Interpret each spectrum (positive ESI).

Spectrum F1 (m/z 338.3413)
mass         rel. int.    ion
55.055       10           C4H7+
57.070       27           C4H9+
67.055       4            C5H7+
69.070       20           C5H9+
71.086       23           C5H11+
72.045       10           C3H6NO+
81.070       8            C6H9+
83.086       13           C6H11+
85.101       5            C6H13+
95.086       7            C7H11+
97.101       11           C7H13+
109.101      4            C8H13+
111.117      3            C8H15+
114.128      5            C7H16N+
121.102      4            C9H13+
142.123      25           C8H16NO+ (C14H28 lost)
183.050      11
338.341      100          C22H44NO+ precursor
The ion is C22H44NO+. Likely class: Carboximidic acids and derivatives. Elutes at 377 s.

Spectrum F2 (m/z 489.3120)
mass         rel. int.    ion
57.071       26           C4H9+
147.117      3
189.030      3
219.095      6
265.030      2
265.062      81           C13H14O4P+
303.333      2
321.125      77           C17H22O4P+ (C12H24 lost)
377.187      100          C21H30O4P+ (C8H16 lost)
433.250      15           C25H38O4P+ (C4H8 lost)
C29H46O4P+; most likely C29H45O4P as [M+H]+. No structure assigned. Likely class: Organic phosphoric acids and derivatives. Elutes at 382 s.
Ranked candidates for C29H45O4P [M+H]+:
  bis(2,4-ditert-butylphenyl) methyl phosphate, COP(=O)(Oc1ccc(C(C)(C)C)cc1C(C)(C)C)Oc1ccc(C(C)(C)C)cc1C(C)(C)C (30%)
  Cc1cc(C(C)(C)C)c(OP(=O)(O)Oc2ccc(C(C)(C)C)cc2C(C)(C)C)c(C(C)(C)C)c1 (in silico) (8%)
  something else (62%)

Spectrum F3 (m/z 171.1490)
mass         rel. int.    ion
55.055       8            C4H7+ (C5H12N2O lost)
72.045       92           C3H6NO+ (C6H13N lost)
83.086       19           C6H11+ (C3H8N2O lost)
89.071       100          C3H9N2O+ (C6H10 lost)
100.112      5            C6H14N+ (C3H5NO lost)
113.107      2
171.149      99           C9H19N2O+ precursor
C9H19N2O+; most likely C9H18N2O as [M+H]+. No structure assigned. Elutes at 377 s.
Ranked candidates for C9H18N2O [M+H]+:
  3-Cyclohexyl-1,1-dimethylurea, CN(C)C(=O)NC1CCCCC1 (28%)
  something else (72%)

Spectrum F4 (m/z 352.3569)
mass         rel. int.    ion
55.055       8            C4H7+
57.071       18           C4H9+
69.070       15           C5H9+
71.086       11           C5H11+
72.045       12           C3H6NO+
81.070       2            C6H9+
82.065       3            C5H8N+
83.086       5            C6H11+
85.101       5            C6H13+
128.143      3            C8H18N+
150.982      2
156.138      17           C9H18NO+ (C14H28 lost)
158.153      4            C9H20NO+ (C14H26 lost)
164.866      2
200.835      2
279.325      2
303.320      7
352.357      100          C23H46NO+ precursor
The ion is C23H46NO+. Elutes at 383 s.

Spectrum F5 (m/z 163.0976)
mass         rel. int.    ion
54.034       100          C3H4N+ (C5H7N3 lost)
81.045       60           C4H5N2+ (C4H6N2 lost)
82.053       10
95.061       5            C5H7N2+ (C3H4N2 lost)
121.075      3
122.071      42           C6H8N3+ (C2H3N lost)
123.079      6
136.087      8            C7H10N3+ (HCN lost)
140.082      10
141.954      2
163.097      38           C8H11N4+ precursor
The ion is C8H11N4+. Elutes at 381 s.

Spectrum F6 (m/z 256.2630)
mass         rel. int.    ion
55.055       7            C4H7+
57.071       13           C4H9+ (C12H25NO lost)
60.045       3            C2H6NO+ (C14H28 lost)
69.070       11           C5H9+ (C11H25NO lost)
70.066       4            C4H8N+ (C12H26O lost)
71.086       7            C5H11+ (C11H23NO lost)
74.060       4            C3H8NO+ (C13H26 lost)
81.070       5            C6H9+ (C10H25NO lost)
83.086       9            C6H11+ (C10H23NO lost)
84.081       5            C5H10N+ (C11H24O lost)
88.076       10           C4H10NO+ (C12H24 lost)
95.085       5            C7H11+ (C9H23NO lost)
97.101       5            C7H13+ (C9H21NO lost)
102.092      8            C5H12NO+ (C11H22 lost)
116.107      3            C6H14NO+ (C10H20 lost)
220.252      4
220.277      6
256.263      100          C16H34NO+ precursor
C16H34NO+; most likely C16H33NO as [M+H]+. No structure assigned. Elutes at 378 s.

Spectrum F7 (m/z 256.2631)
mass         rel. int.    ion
55.055       10           C4H7+
57.070       15           C4H9+ (C12H25NO lost)
60.045       4            C2H6NO+ (C14H28 lost)
67.055       4            C5H7+ (C11H27NO lost)
69.071       15           C5H9+ (C11H25NO lost)
70.065       4            C4H8N+ (C12H26O lost)
71.086       4            C5H11+ (C11H23NO lost)
74.061       3            C3H8NO+ (C13H26 lost)
83.086       9            C6H11+ (C10H23NO lost)
84.081       6            C5H10N+ (C11H24O lost)
85.102       4            C6H13+ (C10H21NO lost)
88.076       10           C4H10NO+ (C12H24 lost)
97.101       5            C7H13+ (C9H21NO lost)
102.091      7            C5H12NO+ (C11H22 lost)
223.866      4
223.887      4
238.252      3            C16H32N+ (H2O lost)
256.263      100          C16H34NO+ precursor
C16H34NO+; most likely C16H33NO as [M+H]+. No structure assigned. Elutes at 385 s.

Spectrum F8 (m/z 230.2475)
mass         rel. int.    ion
55.055       3
57.071       100          C4H9+ (C10H23NO lost)
71.086       69           C5H11+ (C9H21NO lost)
85.102       37           C6H13+ (C8H19NO lost)
87.996       2
148.086      3
153.077      2
219.035      14
230.248      63           C14H32NO+ precursor
The ion is C14H32NO+. Elutes at 380 s.

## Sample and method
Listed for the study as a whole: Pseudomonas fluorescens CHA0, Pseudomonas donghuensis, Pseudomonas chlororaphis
Mass spectrometer: Q Exactive HF
Preparation in this study: Dichloromethane extraction of bacterial cultures; Q Exactive HF LC-MS/MS.
Extract: dichloromethane
Data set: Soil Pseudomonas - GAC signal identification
